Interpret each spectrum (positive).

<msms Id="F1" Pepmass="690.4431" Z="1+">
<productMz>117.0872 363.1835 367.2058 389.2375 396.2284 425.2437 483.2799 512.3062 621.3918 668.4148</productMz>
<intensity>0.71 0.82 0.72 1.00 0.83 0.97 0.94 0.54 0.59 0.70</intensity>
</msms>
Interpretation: Peaks explained: 483.2799 C35H35N2+, 425.2437 C26H29N6+, 396.2284 C21H27FN7+, 389.2375 C26H30FN2+. Level 4: C41H52FN9 | [M+H]+. RT = 593 s

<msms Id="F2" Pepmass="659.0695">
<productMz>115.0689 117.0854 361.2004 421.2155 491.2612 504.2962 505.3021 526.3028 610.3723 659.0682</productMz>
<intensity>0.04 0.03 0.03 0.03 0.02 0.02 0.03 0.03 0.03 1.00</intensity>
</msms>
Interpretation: Unknown. RT = 570 s

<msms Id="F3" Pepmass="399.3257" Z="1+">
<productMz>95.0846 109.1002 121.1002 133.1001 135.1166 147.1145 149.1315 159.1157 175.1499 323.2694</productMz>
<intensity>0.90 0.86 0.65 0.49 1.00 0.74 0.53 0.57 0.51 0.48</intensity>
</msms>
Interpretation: Ion formula C27H43O2+; adduct and structure open. RT = 418 s.
Ranked candidates: 3beta,7beta-Dihydroxy-5beta-cholestan-26-oic acid, CC(CCCC(C)C1CCC2C3C(O)CC4CC(O)CCC4(C)C3CCC12C)C(=O)O as [M+H-2H2O]+ 0.17; 3-hydroxy-5-cholestenoic acid, CC(CCCC(C)C1CCC2C3CC=C4CC(O)CCC4(C)C3CCC12C)C(=O)O as [M+H-H2O]+ 0.06; none of these 0.77

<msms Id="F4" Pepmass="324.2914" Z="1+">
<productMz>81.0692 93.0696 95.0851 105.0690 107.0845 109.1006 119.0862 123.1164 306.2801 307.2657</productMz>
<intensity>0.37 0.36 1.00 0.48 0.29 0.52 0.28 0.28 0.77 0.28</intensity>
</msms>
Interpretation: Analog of NAE 18:1; mass difference -2.0157, -H2. That gives C20H37NO2 ([M+H]+). The scaffold is a hypothesis. RT = 432 s

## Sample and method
Organism or sample type: Mus musculus
Instrument: maXis
Run details: material: feces; treatment stage: Treatment; treatment: GOS in drinking water; time: day of treatment: d2; method: C18 reverse phase, positive ESI LC-MS/MS
Keywords: Metabolomics
